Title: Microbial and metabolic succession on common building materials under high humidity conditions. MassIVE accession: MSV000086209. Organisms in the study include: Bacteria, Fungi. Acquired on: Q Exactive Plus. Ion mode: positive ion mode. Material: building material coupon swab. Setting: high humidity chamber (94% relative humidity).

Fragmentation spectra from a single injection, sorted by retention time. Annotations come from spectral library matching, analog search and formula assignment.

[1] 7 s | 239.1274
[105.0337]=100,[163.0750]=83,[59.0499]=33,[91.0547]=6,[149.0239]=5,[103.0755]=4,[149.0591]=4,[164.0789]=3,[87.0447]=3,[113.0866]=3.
Ion C13H19O4+, likely [M+H]+ of C13H18O4; structure open. Confidence 0.99.
Candidates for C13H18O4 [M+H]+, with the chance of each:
2-[2-(2-methoxyethoxy)ethoxy]-1-phenylethanone, COCCOCCOCC(=O)c1ccccc1: 0.14
1-(2-hydroxypropoxy)propan-2-yl benzoate, CC(O)COCC(C)OC(=O)c1ccccc1: 0.09
not listed: 0.77

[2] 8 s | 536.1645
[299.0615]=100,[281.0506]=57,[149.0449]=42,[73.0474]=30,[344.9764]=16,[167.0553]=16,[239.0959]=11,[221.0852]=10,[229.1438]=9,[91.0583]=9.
No annotation.

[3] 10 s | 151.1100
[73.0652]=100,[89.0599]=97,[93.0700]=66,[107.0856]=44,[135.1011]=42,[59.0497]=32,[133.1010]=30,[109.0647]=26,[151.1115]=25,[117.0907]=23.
Assigned ions: 107.0856 C8H11+, 93.0700 C7H9+, 73.0652 C4H9O+. Composition C10H15O+; not identified further. Confidence 0.92.

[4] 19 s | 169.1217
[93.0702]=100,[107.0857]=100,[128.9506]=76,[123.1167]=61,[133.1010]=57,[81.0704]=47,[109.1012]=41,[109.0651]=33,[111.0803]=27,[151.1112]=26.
Fragment formulas: 133.1010 C10H13+, 123.1167 C9H15+, 109.1012 C8H13+, 107.0857 C8H11+, 93.0702 C7H9+, 81.0704 C6H9+. Ion C10H17O2+, likely [M+H]+ of C10H16O2; structure open. Confidence 0.96.

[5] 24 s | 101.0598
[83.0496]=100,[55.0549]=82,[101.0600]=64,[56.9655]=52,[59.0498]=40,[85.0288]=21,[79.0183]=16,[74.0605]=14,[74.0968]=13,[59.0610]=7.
Fragments: 83.0496 C5H7O+, 55.0549 C4H7+. Composition C5H9O2+; not identified further. Possibly formed in the source. Confidence 1.00.

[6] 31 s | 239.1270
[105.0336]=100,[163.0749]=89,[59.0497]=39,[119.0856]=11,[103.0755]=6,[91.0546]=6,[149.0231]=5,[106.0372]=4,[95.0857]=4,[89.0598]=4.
Peaks explained: 163.0749 C10H11O2+, 119.0856 C9H11+, 105.0336 C7H5O+, 59.0497 C3H7O+. Ion C13H19O4+, likely [M+H]+ of C13H18O4; structure open. Confidence 0.99.
Candidates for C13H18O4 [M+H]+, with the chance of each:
2-[2-(2-methoxyethoxy)ethoxy]-1-phenylethanone, COCCOCCOCC(=O)c1ccccc1: 0.14
1-(2-hydroxypropoxy)propan-2-yl benzoate, CC(O)COCC(C)OC(=O)c1ccccc1: 0.09
not listed: 0.77

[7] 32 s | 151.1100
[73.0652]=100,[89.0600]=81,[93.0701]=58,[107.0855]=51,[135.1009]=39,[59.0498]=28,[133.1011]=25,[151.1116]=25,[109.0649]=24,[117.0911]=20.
Main product ions: 133.1011 C10H13+, 109.0649 C7H9O+, 107.0855 C8H11+, 93.0701 C7H9+, 73.0652 C4H9O+, 59.0498 C3H7O+. Composition C10H15O+; not identified further. Confidence 0.92.

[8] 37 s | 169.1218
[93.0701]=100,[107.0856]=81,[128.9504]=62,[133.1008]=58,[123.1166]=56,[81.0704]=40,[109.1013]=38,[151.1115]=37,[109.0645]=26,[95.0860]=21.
Fragment formulas: 133.1008 C10H13+, 107.0856 C8H11+, 93.0701 C7H9+. Ion C10H17O2+, likely [M+H]+ of C10H16O2; structure open. Confidence 0.96.

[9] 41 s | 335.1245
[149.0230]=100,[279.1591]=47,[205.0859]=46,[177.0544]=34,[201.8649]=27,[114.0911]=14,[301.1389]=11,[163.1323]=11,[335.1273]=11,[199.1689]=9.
Not annotated.

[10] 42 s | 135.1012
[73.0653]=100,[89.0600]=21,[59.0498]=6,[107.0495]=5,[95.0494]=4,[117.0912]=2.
Fragment formulas: 89.0600 C4H9O2+, 73.0653 C4H9O+, 59.0498 C3H7O+. Composition C6H15O3+; not identified further. Class: Organooxygen compounds. Confidence 1.00.

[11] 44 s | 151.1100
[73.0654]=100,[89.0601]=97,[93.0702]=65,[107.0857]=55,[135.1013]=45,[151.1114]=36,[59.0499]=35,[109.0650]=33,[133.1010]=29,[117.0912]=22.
Composition C10H15O+; not identified further. Confidence 0.92.

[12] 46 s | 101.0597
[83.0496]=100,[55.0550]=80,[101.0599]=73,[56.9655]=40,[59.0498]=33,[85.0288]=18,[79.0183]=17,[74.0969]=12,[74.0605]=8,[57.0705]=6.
Peaks explained: 83.0496 C5H7O+, 55.0550 C4H7+. Composition C5H9O2+; not identified further. Possibly formed in the source. Confidence 1.00.

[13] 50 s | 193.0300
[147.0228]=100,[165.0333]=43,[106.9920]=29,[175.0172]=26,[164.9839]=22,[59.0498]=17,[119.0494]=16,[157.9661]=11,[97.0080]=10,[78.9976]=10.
Unknown.

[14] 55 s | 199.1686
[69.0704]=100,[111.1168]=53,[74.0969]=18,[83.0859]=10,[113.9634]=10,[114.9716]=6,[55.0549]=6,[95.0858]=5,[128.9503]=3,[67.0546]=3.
Fragments: 111.1168 C8H15+, 95.0858 C7H11+, 83.0859 C6H11+, 69.0704 C5H9+, 55.0549 C4H7+. Composition C12H23O2+; not identified further. Confidence 1.00.

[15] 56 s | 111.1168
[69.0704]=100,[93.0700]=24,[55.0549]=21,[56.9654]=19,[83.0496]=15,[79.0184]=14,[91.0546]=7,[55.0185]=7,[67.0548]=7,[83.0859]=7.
Main product ions: 83.0859 C6H11+, 69.0704 C5H9+, 67.0548 C5H7+, 55.0549 C4H7+. Composition C8H15+; not identified further. Confidence 1.00.

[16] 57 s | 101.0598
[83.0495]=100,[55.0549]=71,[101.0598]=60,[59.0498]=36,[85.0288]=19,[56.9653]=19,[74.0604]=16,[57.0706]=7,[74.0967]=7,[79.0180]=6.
Composition C5H9O2+; not identified further. Confidence 1.00.

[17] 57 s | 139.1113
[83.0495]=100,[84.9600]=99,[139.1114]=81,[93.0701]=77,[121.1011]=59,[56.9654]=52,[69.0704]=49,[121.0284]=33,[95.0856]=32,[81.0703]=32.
Main product ions: 121.1011 C9H13+, 93.0701 C7H9+, 83.0495 C5H7O+. Composition C9H15O+; not identified further. Confidence 1.00.
Candidates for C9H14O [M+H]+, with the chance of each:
Trans,cis-2,6-Nonadienal, CCC=CCCC=CC=O: 0.08
7-methyloct-6-en-1-yn-3-ol, C#CC(O)CCC=C(C)C: 0.05
CC(C)C1C=CC(=O)CC1: 0.05
not listed: 0.82

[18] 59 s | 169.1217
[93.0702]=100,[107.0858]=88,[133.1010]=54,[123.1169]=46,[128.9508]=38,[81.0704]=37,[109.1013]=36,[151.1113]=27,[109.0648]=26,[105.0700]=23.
Assigned ions: 133.1010 C10H13+, 123.1169 C9H15+, 107.0858 C8H11+, 93.0702 C7H9+. Ion C10H17O2+, likely [M+H]+ of C10H16O2; structure open. Confidence 0.94.

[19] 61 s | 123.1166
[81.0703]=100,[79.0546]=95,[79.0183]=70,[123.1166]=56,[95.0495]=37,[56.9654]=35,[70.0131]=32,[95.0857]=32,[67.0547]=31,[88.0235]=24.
Composition C9H15+; not identified further. Possibly formed in the source. Confidence 0.93.

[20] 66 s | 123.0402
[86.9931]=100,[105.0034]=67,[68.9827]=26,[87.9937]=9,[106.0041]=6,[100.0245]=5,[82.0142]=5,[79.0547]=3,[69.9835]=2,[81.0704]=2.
Unknown.

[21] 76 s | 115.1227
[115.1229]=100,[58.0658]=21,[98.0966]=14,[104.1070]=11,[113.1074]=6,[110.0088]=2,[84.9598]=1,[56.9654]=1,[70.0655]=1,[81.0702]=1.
Fragment formulas: 98.0966 C6H12N+, 58.0658 C3H8N+. Composition C6H15N2+; not identified further. Confidence 1.00.

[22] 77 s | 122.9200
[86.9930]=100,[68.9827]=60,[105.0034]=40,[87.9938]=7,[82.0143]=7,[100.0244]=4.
Unknown.

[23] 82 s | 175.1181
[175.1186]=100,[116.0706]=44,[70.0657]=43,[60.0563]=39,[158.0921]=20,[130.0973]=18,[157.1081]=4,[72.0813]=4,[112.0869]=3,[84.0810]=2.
Assigned ions: 116.0706 C5H10NO2+, 70.0657 C4H8N+. Arginine, C6H14N4O2, [M+H]+, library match (level 2). SMILES N=C(N)NCCCC(N)C(=O)O Isomers are not excluded. Compound class: Carboxylic acids and derivatives.

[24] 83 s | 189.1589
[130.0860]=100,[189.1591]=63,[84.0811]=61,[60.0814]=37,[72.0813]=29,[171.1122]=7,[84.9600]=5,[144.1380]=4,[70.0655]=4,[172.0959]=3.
Neutral losses: C3H9N (trimethylamine) to 130.0860. Diagnostic: 60.0814 protonated trimethylamine. [M+H]+ of Nepsilon,nepsilon,nepsilon-trimethyllysine (C9H20N2O2); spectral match. C[N+](C)(C)CCCCC(N)C(=O)[O-]. Class: Organic acids and derivatives > Carboxylic acids and derivatives.

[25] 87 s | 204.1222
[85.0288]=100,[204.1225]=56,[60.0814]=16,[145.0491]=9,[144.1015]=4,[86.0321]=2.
The precursor loses C3H9N (trimethylamine) to 145.0491, C2H4O2 (acetic acid) to 144.1015. Diagnostic: 85.0288 acylcarnitine marker, 60.0814 protonated trimethylamine. C9H18NO4, seen as [M]+. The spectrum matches Acetylcarnitine, C[N+](C)(C)CC(CC(=O)O)OC(C)=O (MSI level 2). Regioisomers cannot be ruled out by MS2. Class: Lipids and lipid-like molecules > Fatty Acyls.

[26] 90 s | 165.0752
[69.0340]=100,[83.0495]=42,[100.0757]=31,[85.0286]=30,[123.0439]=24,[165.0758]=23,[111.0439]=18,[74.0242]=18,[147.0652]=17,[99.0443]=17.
Assigned ions: 85.0286 C4H5O2+, 83.0495 C5H7O+, 69.0340 C4H5O+. Ion C6H13O5+, likely [M+H]+ of C6H12O5; structure open. Confidence 0.95.
Candidates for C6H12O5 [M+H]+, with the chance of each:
2-[(1R)-1,2-dihydroxyethyl]oxolane-3,4-diol, OCC(O)C1OCC(O)C1O: 0.12
1,5-anhydro-glucitol, OCC1OCC(O)C(O)C1O: 0.06
6-(hydroxymethyl)oxane-2,3,5-triol, OCC1OC(O)C(O)CC1O: 0.04
Arabino-2-deoxyhexose, OCC1OC(O)CC(O)C1O: 0.03
not listed: 0.75

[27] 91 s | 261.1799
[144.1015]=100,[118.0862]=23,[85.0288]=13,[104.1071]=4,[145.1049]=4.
Assigned ions: 144.1015 C7H14NO2+, 118.0862 C5H12NO2+, 85.0288 C4H5O2+. Composition C12H25N2O4+; not identified further. Confidence 0.95.

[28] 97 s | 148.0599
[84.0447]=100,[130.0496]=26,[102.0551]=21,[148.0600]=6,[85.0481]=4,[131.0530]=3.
Neutral losses: H2O (water) to 130.0496, CH2O2 (formic acid (or H2O + CO)) to 102.0551. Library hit: glutamic acid; C5H9NO4; [M+H]+; NC(CCC(=O)O)C(=O)O. Stereochemistry is not determined. Compound class: Organic acids and derivatives > Carboxylic acids and derivatives.

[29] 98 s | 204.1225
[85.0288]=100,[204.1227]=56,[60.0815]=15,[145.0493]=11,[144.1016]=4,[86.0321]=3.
Losses: C3H9N (trimethylamine) to 145.0493. Diagnostic: 85.0288 acylcarnitine marker, 60.0815 protonated trimethylamine. [M]+ of Acetylcarnitine (C9H18NO4); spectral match. C(C(CC(=O)O)OC(C)=O)[N+](C)(C)C Shorthand CAR 2:0. Belongs to Lipids and lipid-like molecules / Fatty Acyls.

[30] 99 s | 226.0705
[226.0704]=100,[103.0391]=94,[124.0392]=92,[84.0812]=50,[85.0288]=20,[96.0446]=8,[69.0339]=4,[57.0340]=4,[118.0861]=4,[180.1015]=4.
Main product ions: 124.0392 C6H6NO2+, 103.0391 C4H7O3+, 96.0446 C5H6NO+, 85.0288 C4H5O2+. Composition C10H12NO5+; not identified further. Confidence 0.99.
Candidates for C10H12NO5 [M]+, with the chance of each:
O=C(O)CC(O)C[n+]1cccc(C(=O)O)c1 (in silico): 0.09
O=C(O)c1ccc[n+](CCC(O)C(=O)O)c1 (in silico): 0.07
not listed: 0.84
